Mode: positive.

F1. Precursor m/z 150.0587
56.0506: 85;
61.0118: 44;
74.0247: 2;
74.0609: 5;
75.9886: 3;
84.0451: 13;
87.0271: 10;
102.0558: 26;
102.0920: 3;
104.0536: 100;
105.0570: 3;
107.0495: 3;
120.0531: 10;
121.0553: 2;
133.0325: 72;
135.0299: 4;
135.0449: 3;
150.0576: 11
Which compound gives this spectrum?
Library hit: Methionine; C5H11NO2S; [M+H]+; CSCCC(N)C(=O)O. Belongs to Carboxylic acids and derivatives. tR 2.0 min.
Fragment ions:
  56.0506 C3H6N+ (C2H6O2S lost)
  61.0118 C2H5S+ (C3H7NO2 lost)
  74.0247 C2H4NO2+ (C3H8S lost)
  74.0609 C3H8NO+ (C2H4OS lost)
  84.0451 C4H6NO+ (CH6OS lost)
  87.0271 C4H7S+ (CH5NO2 lost)
  102.0558 C4H8NO2+ (CH4S lost)
  104.0536 C4H10NS+ (CH2O2 lost)
  133.0325 C5H9O2S+ (NH3 lost)
  150.0576 C5H12NO2S+ (precursor)

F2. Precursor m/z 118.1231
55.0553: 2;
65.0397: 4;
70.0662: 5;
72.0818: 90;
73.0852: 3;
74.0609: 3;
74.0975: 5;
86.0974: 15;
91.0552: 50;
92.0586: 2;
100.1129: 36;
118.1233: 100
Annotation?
[M+H]+ of C6H15NO: N,N-Diethylethanolamine, CCN(CC)CCO. Likely class: Organonitrogen compounds. tR 2.0 min.
Candidates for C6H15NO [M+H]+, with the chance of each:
  N,N-Diethylethanolamine, CCN(CC)CCO (0.93)
  something else (0.07)
Fragment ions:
  70.0662 C4H8N+ (C2H8O lost)
  72.0818 C4H10N+ (C2H6O lost)
  74.0975 C4H12N+ (C2H4O lost)
  86.0974 C5H12N+ (CH4O lost)
  100.1129 C6H14N+ (H2O lost)
  118.1233 C6H16NO+ (precursor)

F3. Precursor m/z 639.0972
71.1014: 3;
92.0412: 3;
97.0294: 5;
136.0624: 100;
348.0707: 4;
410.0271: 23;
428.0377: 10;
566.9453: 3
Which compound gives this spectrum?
Not annotated. tR 2.0 min.

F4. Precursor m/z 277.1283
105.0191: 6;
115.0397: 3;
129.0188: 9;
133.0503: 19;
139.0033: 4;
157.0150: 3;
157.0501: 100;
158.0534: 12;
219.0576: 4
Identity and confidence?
C12H20O7, seen as [M+H]+. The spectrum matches Triethyl citrate, C(C(=O)OCC)C(O)(CC(=O)OCC)C(=O)OCC (MSI level 2). Belongs to Carboxylic acids and derivatives. tR 2.1 min.
Fragment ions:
  105.0191 C3H5O4+ (C9H16O3 lost)
  115.0397 C5H7O3+ (C7H14O4 lost)
  129.0188 C5H5O4+ (C7H16O3 lost)
  133.0503 C5H9O4+ (C7H12O3 lost)
  157.0501 C7H9O4+ (C5H12O3 lost)

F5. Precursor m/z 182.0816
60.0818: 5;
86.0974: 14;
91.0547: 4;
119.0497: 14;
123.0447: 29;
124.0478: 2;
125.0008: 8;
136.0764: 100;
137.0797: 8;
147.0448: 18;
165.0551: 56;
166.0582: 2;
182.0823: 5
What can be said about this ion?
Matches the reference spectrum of Tyrosine. Formula C9H11NO3, ion [M+H]+, structure C(c1ccc(O)cc1)C(N)C(=O)O. Belongs to Carboxylic acids and derivatives. tR 2.1 min.
Fragment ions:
  91.0547 C7H7+ (C2H5NO3 lost)
  119.0497 C8H7O+ (CH5NO2 lost)
  123.0447 C7H7O2+ (C2H5NO lost)
  136.0764 C8H10NO+ (CH2O2 lost)
  147.0448 C9H7O2+ (H2O + NH3 lost)
  165.0551 C9H9O3+ (NH3 lost)
  182.0823 C9H12NO3+ (precursor)

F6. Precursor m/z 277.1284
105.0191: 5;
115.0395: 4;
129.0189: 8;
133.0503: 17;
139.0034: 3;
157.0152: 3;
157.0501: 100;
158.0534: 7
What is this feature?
[M+H]+, C12H20O7, CCOC(=O)CC(O)(CC(=O)OCC)C(=O)OCC, Triethyl citrate [level 2]. Class: Organic acids and derivatives / Carboxylic acids and derivatives. tR 2.1 min.
Fragment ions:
  105.0191 C3H5O4+ (C9H16O3 lost)
  115.0395 C5H7O3+ (C7H14O4 lost)
  129.0189 C5H5O4+ (C7H16O3 lost)
  133.0503 C5H9O4+ (C7H12O3 lost)
  157.0501 C7H9O4+ (C5H12O3 lost)

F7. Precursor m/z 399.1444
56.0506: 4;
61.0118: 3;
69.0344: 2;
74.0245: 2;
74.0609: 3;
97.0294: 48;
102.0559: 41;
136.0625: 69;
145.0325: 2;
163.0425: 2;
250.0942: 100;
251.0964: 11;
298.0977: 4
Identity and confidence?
Level 2: S-adenosyl-L-methionine | C15H22N6O5S | [M+H]+ | C[S+](CCC(N)C(=O)[O-])CC1OC(n2cnc3c(N)ncnc32)C(O)C1O Isomers are not excluded. Belongs to Nucleosides, nucleotides, and analogues / 5-deoxyribonucleosides. tR 2.1 min.
Fragment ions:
  56.0506 C3H6N+
  61.0118 C2H5S+
  69.0344 C4H5O+
  74.0245 C2H4NO2+
  74.0609 C3H8NO+
  97.0294 C5H5O2+
  102.0559 C4H8NO2+
  136.0625 C5H6N5+ protonated adenine
  145.0325 C6H9O2S+
  250.0942 C10H12N5O3+ (*CC1OC(n2cnc3c(N)ncnc32)C(O)C1O)
  298.0977 C11H16N5O3S+ (C4H7NO2 lost)

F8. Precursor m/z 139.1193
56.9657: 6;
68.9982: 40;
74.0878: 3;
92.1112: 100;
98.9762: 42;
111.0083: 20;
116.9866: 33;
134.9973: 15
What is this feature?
Unassigned. tR 2.1 min.

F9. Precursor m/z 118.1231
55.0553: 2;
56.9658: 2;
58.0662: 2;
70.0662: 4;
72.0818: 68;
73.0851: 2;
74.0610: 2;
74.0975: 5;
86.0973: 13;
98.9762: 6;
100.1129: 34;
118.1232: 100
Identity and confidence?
[M+H]+ of C6H15NO: N,N-Diethylethanolamine, CCN(CC)CCO. Likely class: Organonitrogen compounds. tR 2.2 min.
Candidates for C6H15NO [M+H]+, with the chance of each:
  N,N-Diethylethanolamine, CCN(CC)CCO (0.97)
  something else (0.03)
Fragment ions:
  70.0662 C4H8N+ (C2H8O lost)
  72.0818 C4H10N+ (C2H6O lost)
  74.0975 C4H12N+ (C2H4O lost)
  86.0973 C5H12N+ (CH4O lost)
  100.1129 C6H14N+ (H2O lost)
  118.1232 C6H16NO+ (precursor)

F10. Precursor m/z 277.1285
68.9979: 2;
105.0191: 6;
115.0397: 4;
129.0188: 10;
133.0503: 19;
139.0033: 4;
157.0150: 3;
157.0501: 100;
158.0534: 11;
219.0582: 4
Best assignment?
C12H20O7, seen as [M+H]+. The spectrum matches Triethyl citrate, CCOC(=O)CC(O)(CC(=O)OCC)C(=O)OCC (MSI level 2). Compound class: Carboxylic acids and derivatives. tR 2.2 min.
Fragment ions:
  68.9979 C3HO2+
  105.0191 C3H5O4+ (C9H16O3 lost)
  115.0397 C5H7O3+ (C7H14O4 lost)
  129.0188 C5H5O4+ (C7H16O3 lost)
  133.0503 C5H9O4+ (C7H12O3 lost)
  157.0501 C7H9O4+ (C5H12O3 lost)

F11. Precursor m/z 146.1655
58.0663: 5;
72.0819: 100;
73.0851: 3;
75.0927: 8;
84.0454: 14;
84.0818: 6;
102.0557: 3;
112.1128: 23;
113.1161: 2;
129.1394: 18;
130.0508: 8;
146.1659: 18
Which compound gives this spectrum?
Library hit: spermidine; C7H19N3; [M+H]+; NCCCCNCCCN. Class: Organic nitrogen compounds > Organonitrogen compounds. tR 2.3 min.
Fragment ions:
  58.0663 C3H8N+ (C4H12N2 lost)
  72.0819 C4H10N+ (*CCCCN)
  75.0927 C3H11N2+ (C4H9N lost)
  129.1394 C7H17N2+ (NH3 lost)
  146.1659 C7H20N3+ (precursor)

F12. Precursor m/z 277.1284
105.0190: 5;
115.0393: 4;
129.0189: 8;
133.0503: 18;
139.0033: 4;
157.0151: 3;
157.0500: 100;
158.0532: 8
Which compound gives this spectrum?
Triethyl citrate, C12H20O7, [M+H]+, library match (level 2). SMILES CCOC(=O)CC(O)(CC(=O)OCC)C(=O)OCC. Belongs to Carboxylic acids and derivatives. tR 2.3 min.
Fragment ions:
  105.0190 C3H5O4+ (C9H16O3 lost)
  115.0393 C5H7O3+ (C7H14O4 lost)
  129.0189 C5H5O4+ (C7H16O3 lost)
  133.0503 C5H9O4+ (C7H12O3 lost)
  157.0500 C7H9O4+ (C5H12O3 lost)

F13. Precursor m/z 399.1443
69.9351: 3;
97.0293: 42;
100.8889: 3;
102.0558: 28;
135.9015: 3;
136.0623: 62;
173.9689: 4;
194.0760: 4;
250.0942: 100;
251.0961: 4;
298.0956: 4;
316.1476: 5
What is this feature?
[M+H]+ of S-adenosyl-L-methionine (C15H22N6O5S); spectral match. C[S+](CCC(N)C(=O)[O-])CC1OC(n2cnc3c(N)ncnc32)C(O)C1O. Class: Nucleosides, nucleotides, and analogues / 5-deoxyribonucleosides. tR 2.3 min.
Fragment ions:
  97.0293 C5H5O2+
  102.0558 C4H8NO2+
  136.0623 C5H6N5+ protonated adenine
  250.0942 C10H12N5O3+ (*CC1OC(n2cnc3c(N)ncnc32)C(O)C1O)
  298.0956 C14H12N5O3+ (CH11NO2S lost)

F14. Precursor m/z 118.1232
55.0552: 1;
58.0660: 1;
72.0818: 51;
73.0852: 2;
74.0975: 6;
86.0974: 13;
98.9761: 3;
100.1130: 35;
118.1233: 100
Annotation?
[M+H]+ of C6H15NO: N,N-Diethylethanolamine, CCN(CC)CCO. Likely class: Organonitrogen compounds. tR 2.4 min.
Candidates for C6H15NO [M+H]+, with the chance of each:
  N,N-Diethylethanolamine, CCN(CC)CCO (0.98)
  something else (0.02)
Fragment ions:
  72.0818 C4H10N+ (C2H6O lost)
  74.0975 C4H12N+ (C2H4O lost)
  86.0974 C5H12N+ (CH4O lost)
  100.1130 C6H14N+ (H2O lost)
  118.1233 C6H16NO+ (precursor)

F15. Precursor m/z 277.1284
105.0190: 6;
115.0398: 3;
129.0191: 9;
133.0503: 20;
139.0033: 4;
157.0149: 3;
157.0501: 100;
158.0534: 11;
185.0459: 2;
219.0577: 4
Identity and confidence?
[M+H]+, C12H20O7, CCOC(=O)CC(O)(CC(=O)OCC)C(=O)OCC, Triethyl citrate [level 2]. (Organic acids and derivatives / Carboxylic acids and derivatives). tR 2.4 min.
Fragment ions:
  105.0190 C3H5O4+ (C9H16O3 lost)
  115.0398 C5H7O3+ (C7H14O4 lost)
  129.0191 C5H5O4+ (C7H16O3 lost)
  133.0503 C5H9O4+ (C7H12O3 lost)
  157.0501 C7H9O4+ (C5H12O3 lost)

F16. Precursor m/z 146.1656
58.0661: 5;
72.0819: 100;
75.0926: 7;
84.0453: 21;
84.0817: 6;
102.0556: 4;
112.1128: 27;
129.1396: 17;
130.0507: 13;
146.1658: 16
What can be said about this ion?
C7H19N3, seen as [M+H]+. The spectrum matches spermidine, NCCCCNCCCN (MSI level 2). Belongs to Organic nitrogen compounds / Organonitrogen compounds. tR 2.4 min.
Fragment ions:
  58.0661 C3H8N+ (C4H12N2 lost)
  72.0819 C4H10N+ (*CCCCN)
  75.0926 C3H11N2+ (C4H9N lost)
  129.1396 C7H17N2+ (NH3 lost)
  146.1658 C7H20N3+ (precursor)

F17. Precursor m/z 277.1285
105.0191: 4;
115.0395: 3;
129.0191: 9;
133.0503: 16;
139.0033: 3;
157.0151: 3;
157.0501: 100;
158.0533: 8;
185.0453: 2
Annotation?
Neutral formula C12H20O7 ([M+H]+); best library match Triethyl citrate, SMILES CCOC(=O)CC(O)(CC(=O)OCC)C(=O)OCC. Compound class: Organic acids and derivatives > Carboxylic acids and derivatives. tR 2.5 min.
Fragment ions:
  105.0191 C3H5O4+ (C9H16O3 lost)
  115.0395 C5H7O3+ (C7H14O4 lost)
  129.0191 C5H5O4+ (C7H16O3 lost)
  133.0503 C5H9O4+ (C7H12O3 lost)
  157.0501 C7H9O4+ (C5H12O3 lost)

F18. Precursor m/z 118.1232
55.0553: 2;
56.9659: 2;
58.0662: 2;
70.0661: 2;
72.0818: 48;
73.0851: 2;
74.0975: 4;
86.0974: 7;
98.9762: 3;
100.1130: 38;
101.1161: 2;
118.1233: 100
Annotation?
[M+H]+ of C6H15NO: N,N-Diethylethanolamine, CCN(CC)CCO. Likely class: Organonitrogen compounds. tR 2.5 min.
Candidates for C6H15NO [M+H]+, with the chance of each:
  N,N-Diethylethanolamine, CCN(CC)CCO (0.97)
  something else (0.03)
Fragment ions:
  55.0553 C4H7+ (C2H9NO lost)
  70.0661 C4H8N+ (C2H8O lost)
  72.0818 C4H10N+ (C2H6O lost)
  74.0975 C4H12N+ (C2H4O lost)
  86.0974 C5H12N+ (CH4O lost)
  100.1130 C6H14N+ (H2O lost)
  118.1233 C6H16NO+ (precursor)

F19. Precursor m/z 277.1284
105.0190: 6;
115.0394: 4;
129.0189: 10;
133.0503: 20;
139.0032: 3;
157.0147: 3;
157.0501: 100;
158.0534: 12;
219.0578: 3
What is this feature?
Neutral formula C12H20O7 ([M+H]+); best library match Triethyl citrate, SMILES CCOC(=O)CC(O)(CC(=O)OCC)C(=O)OCC. Compound class: Organic acids and derivatives / Carboxylic acids and derivatives. tR 2.6 min.
Fragment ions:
  105.0190 C3H5O4+ (C9H16O3 lost)
  115.0394 C5H7O3+ (C7H14O4 lost)
  129.0189 C5H5O4+ (C7H16O3 lost)
  133.0503 C5H9O4+ (C7H12O3 lost)
  157.0501 C7H9O4+ (C5H12O3 lost)

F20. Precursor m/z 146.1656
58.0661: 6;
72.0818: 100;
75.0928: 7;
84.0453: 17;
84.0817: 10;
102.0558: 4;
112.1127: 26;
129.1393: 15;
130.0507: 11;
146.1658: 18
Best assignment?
Putatively spermidine (C7H19N3, [M+H]+): NCCCCNCCCN. Class: Organonitrogen compounds. tR 2.6 min.
Fragment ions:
  58.0661 C3H8N+ (C4H12N2 lost)
  72.0818 C4H10N+ (*CCCCN)
  75.0928 C3H11N2+ (C4H9N lost)
  129.1393 C7H17N2+ (NH3 lost)
  146.1658 C7H20N3+ (precursor)

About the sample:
Sample origin: Homo sapiens
Mass spectrometer: Q Exactive
Study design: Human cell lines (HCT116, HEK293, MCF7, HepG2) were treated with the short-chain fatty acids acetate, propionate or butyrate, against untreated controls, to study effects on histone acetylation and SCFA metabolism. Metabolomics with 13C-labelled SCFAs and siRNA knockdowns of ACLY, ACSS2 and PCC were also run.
Material: cultured cells
Data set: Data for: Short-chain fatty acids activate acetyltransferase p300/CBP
